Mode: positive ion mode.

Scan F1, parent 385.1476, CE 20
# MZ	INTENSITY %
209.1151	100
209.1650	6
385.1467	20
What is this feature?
Ion C16H26NaO9+, likely [M+Na]+ of C16H26O9; structure open.
Assigned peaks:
- 209.1151 C10H18NaO3+ (C6H8O6 lost)
- 385.1467 C16H26NaO9+ precursor

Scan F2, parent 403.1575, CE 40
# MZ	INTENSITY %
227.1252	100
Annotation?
Ion formula C16H28NaO10+; adduct and structure open.
Assigned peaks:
- 227.1252 C10H20NaO4+ (C6H8O6 lost)

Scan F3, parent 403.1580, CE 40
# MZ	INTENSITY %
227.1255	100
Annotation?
Ion formula C16H28NaO10+; adduct and structure open.
Assigned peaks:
- 227.1255 C10H20NaO4+ (C6H8O6 lost)

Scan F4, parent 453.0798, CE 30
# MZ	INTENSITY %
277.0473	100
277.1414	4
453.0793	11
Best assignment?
Ion C21H18NaO10+, likely [M+Na]+ of C21H18O10; structure open.
Chance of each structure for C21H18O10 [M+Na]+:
- 0.07 O=C(O)C1OC(Oc2cc(O)c3c(=O)cc(-c4ccccc4)oc3c2)C(O)C(O)C1O
- 0.04 daidzein-7-o-glucuronide, O=C(O)C1OC(Oc2ccc3c(=O)c(-c4ccc(O)cc4)coc3c2)C(O)C(O)C1O
- 0.89 none of these
Assigned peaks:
- 277.0473 C15H10NaO4+ (C6H8O6 lost)
- 453.0793 C21H18NaO10+ precursor

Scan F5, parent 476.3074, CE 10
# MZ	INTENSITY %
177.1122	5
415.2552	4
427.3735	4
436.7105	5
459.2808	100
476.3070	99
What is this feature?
[M+NH4]+ of C20H42O11: decaethylene glycol, OCCOCCOCCOCCOCCOCCOCCOCCOCCOCCO.
Chance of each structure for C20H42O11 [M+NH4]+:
- 0.90 decaethylene glycol, OCCOCCOCCOCCOCCOCCOCCOCCOCCOCCO
- 0.10 none of these
Assigned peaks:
- 177.1122 C8H17O4+ (piece *CCOCCOCCOCCO)
- 415.2552 C18H39O10+ (piece *OCCOCCOCCOCCOCCOCCOCCOCCOCCO)
- 459.2808 C20H43O11+ (NH3 lost)
- 476.3070 C20H46NO11+ precursor

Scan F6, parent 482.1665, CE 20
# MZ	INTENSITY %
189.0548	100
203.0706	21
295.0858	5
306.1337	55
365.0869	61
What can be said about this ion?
Ion C22H28NO11+, likely [M+H]+ of C22H27NO11; structure open.
Assigned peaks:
- 189.0548 C11H9O3+
- 203.0706 C12H11O3+
- 306.1337 C16H20NO5+ (C6H8O6 lost)
- 365.0869 C17H17O9+ (C5H11NO2 lost)

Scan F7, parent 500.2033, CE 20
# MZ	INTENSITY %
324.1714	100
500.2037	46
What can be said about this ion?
Ion formula C25H30N3O8+; adduct and structure open.
Assigned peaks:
- 324.1714 C19H22N3O2+ (C6H8O6 lost)
- 500.2037 C25H30N3O8+ precursor

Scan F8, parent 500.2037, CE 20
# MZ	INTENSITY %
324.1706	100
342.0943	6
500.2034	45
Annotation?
Ion formula C25H30N3O8+; adduct and structure open.
Assigned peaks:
- 324.1706 C19H22N3O2+ (C6H8O6 lost)
- 342.0943 C13H16N3O8+ (C12H14 lost)
- 500.2034 C25H30N3O8+ precursor

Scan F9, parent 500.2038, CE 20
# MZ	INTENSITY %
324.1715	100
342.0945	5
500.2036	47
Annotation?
Ion formula C25H30N3O8+; adduct and structure open.
Assigned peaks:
- 324.1715 C19H22N3O2+ (C6H8O6 lost)
- 342.0945 C13H16N3O8+ (C12H14 lost)
- 500.2036 C25H30N3O8+ precursor

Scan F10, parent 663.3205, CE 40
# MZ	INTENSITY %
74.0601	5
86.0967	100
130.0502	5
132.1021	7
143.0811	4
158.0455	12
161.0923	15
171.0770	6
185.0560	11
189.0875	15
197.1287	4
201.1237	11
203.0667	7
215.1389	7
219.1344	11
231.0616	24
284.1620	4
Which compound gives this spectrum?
Ion formula C27H47N6O13+; adduct and structure open.
Assigned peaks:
- 74.0601 C3H8NO+
- 86.0967 C5H12N+
- 130.0502 C5H8NO3+
- 132.1021 C6H14NO2+
- 143.0811 C6H11N2O2+
- 161.0923 C6H13N2O3+
- 171.0770 C7H11N2O3+
- 185.0560 C7H9N2O4+
- 189.0875 C7H13N2O4+
- 197.1287 C10H17N2O2+
- 201.1237 C9H17N2O3+
- 203.0667 C7H11N2O5+
- 215.1389 C10H19N2O3+
- 219.1344 C9H19N2O4+
- 231.0616 C8H11N2O6+

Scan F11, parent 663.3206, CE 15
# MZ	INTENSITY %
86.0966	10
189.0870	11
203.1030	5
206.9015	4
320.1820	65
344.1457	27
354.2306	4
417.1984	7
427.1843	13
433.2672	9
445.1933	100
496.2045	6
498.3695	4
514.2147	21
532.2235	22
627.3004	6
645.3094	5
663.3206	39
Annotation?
Ion C27H47N6O13+, likely [M+H]+ of C27H46N6O13; structure open.
Assigned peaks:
- 86.0966 C5H12N+
- 189.0870 C7H13N2O4+
- 203.1030 C8H15N2O4+
- 320.1820 C13H26N3O6+
- 344.1457 C14H22N3O7+
- 433.2672 C19H37N4O7+
- 496.2045 C20H34NO13+ (C7H13N5 lost)
- 514.2147 C21H32N5O10+ (C6H15NO3 lost)
- 627.3004 C27H43N6O11+ (2 H2O lost)
- 645.3094 C27H45N6O12+ (H2O lost)
- 663.3206 C27H47N6O13+ precursor

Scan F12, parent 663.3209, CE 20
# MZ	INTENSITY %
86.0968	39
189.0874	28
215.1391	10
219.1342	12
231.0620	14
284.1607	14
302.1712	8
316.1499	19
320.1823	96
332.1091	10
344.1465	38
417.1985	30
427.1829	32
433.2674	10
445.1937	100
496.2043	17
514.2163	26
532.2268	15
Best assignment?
Ion C27H47N6O13+, likely [M+H]+ of C27H46N6O13; structure open.
Assigned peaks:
- 86.0968 C5H12N+
- 189.0874 C7H13N2O4+
- 215.1391 C10H19N2O3+
- 219.1342 C9H19N2O4+
- 284.1607 C13H22N3O4+
- 302.1712 C13H24N3O5+
- 320.1823 C13H26N3O6+
- 332.1091 C12H18N3O8+
- 344.1465 C14H22N3O7+
- 445.1937 C18H29N4O9+
- 496.2043 C20H34NO13+ (C7H13N5 lost)
- 532.2268 C21H34N5O11+ (C6H13NO2 lost)

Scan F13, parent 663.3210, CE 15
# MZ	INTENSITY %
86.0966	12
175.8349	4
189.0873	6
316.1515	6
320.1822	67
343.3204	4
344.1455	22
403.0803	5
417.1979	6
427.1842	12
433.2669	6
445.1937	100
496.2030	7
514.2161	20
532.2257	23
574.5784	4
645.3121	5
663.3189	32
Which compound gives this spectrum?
Ion C27H47N6O13+, likely [M+H]+ of C27H46N6O13; structure open.
Assigned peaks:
- 86.0966 C5H12N+
- 189.0873 C7H13N2O4+
- 316.1515 C13H22N3O6+
- 320.1822 C13H26N3O6+
- 343.3204 C21H43O3+
- 344.1455 C14H22N3O7+
- 433.2669 C19H37N4O7+
- 445.1937 C18H29N4O9+
- 496.2030 C20H34NO13+ (C7H13N5 lost)
- 514.2161 C21H32N5O10+ (C6H15NO3 lost)
- 532.2257 C21H34N5O11+ (C6H13NO2 lost)
- 663.3189 C27H47N6O13+ precursor

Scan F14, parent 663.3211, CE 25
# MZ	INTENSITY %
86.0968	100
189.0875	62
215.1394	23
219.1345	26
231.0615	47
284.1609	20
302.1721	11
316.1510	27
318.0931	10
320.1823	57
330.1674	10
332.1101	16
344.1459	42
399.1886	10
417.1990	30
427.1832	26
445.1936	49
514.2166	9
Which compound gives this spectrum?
Ion C27H47N6O13+, likely [M+H]+ of C27H46N6O13; structure open.
Assigned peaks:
- 86.0968 C5H12N+
- 189.0875 C7H13N2O4+
- 215.1394 C10H19N2O3+
- 219.1345 C9H19N2O4+
- 231.0615 C8H11N2O6+
- 284.1609 C13H22N3O4+
- 302.1721 C13H24N3O5+
- 316.1510 C13H22N3O6+
- 318.0931 C11H16N3O8+
- 320.1823 C13H26N3O6+
- 330.1674 C14H24N3O6+
- 332.1101 C12H18N3O8+
- 344.1459 C14H22N3O7+
- 399.1886 C17H27N4O7+
- 417.1990 C17H29N4O8+
- 427.1832 C18H27N4O8+

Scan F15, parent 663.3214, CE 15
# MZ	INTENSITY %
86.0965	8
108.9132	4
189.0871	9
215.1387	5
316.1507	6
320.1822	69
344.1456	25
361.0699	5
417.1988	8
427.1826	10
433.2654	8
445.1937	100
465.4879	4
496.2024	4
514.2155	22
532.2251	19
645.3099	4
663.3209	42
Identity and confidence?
Ion C27H47N6O13+, likely [M+H]+ of C27H46N6O13; structure open.
Assigned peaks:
- 86.0965 C5H12N+
- 189.0871 C7H13N2O4+
- 215.1387 C10H19N2O3+
- 316.1507 C13H22N3O6+
- 320.1822 C13H26N3O6+
- 344.1456 C14H22N3O7+
- 417.1988 C17H29N4O8+
- 433.2654 C19H37N4O7+
- 445.1937 C18H29N4O9+
- 496.2024 C20H34NO13+ (C7H13N5 lost)
- 514.2155 C21H32N5O10+ (C6H15NO3 lost)
- 532.2251 C21H34N5O11+ (C6H13NO2 lost)
- 645.3099 C27H45N6O12+ (H2O lost)
- 663.3209 C27H47N6O13+ precursor

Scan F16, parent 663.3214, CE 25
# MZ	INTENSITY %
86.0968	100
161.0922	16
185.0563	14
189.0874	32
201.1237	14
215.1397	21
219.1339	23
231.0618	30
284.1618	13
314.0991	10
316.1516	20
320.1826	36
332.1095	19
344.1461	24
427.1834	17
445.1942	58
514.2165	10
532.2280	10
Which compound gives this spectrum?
Ion C27H47N6O13+, likely [M+H]+ of C27H46N6O13; structure open. Class: Polypeptides.
Assigned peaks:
- 86.0968 C5H12N+
- 161.0922 C6H13N2O3+
- 185.0563 C7H9N2O4+
- 189.0874 C7H13N2O4+
- 201.1237 C9H17N2O3+
- 215.1397 C10H19N2O3+
- 219.1339 C9H19N2O4+
- 231.0618 C8H11N2O6+
- 284.1618 C13H22N3O4+
- 314.0991 C12H16N3O7+
- 316.1516 C13H22N3O6+
- 320.1826 C13H26N3O6+
- 332.1095 C12H18N3O8+
- 344.1461 C14H22N3O7+
- 427.1834 C18H27N4O8+
- 445.1942 C18H29N4O9+

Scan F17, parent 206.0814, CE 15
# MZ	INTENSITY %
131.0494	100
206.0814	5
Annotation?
Ion formula C11H12NO3+; adduct and structure open.
Assigned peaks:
- 131.0494 C9H7O+ (C2H5NO2 lost)
- 206.0814 C11H12NO3+ precursor

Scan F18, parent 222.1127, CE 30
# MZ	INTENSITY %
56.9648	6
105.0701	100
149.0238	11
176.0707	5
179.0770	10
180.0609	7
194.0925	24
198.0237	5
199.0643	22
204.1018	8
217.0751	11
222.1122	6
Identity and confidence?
Ion formula C12H16NO3+; adduct and structure open.
Assigned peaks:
- 105.0701 C8H9+ (C4H7NO3 lost)
- 149.0238 C8H5O3+ (C4H11N lost)
- 176.0707 C10H10NO2+ (C2H6O lost)
- 204.1018 C12H14NO2+ (H2O lost)
- 222.1122 C12H16NO3+ precursor

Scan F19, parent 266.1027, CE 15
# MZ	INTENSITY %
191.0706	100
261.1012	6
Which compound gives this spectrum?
Ion formula C13H16NO5+; adduct and structure open. Class: Carboxylic acids and derivatives.
Assigned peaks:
- 191.0706 C11H11O3+ (C2H5NO2 lost)

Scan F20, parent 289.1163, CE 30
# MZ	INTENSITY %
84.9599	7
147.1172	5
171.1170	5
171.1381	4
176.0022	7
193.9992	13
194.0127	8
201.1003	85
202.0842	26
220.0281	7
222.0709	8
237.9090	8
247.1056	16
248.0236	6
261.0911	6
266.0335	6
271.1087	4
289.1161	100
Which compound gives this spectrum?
Ion C13H18N2NaO4+, likely [M+Na]+ of C13H18N2O4; structure open. Class: Carboxylic acids and derivatives.
Assigned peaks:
- 147.1172 C11H15+ (C2H3N2NaO4 lost)
- 201.1003 C10H14N2NaO+ (C3H4O3 lost)
- 202.0842 C10H13NNaO2+ (C3H5NO2 lost)
- 247.1056 C11H16N2NaO3+ (C2H2O lost)
- 289.1161 C13H18N2NaO4+ precursor

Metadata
Source given for the study: Homo sapiens
Project: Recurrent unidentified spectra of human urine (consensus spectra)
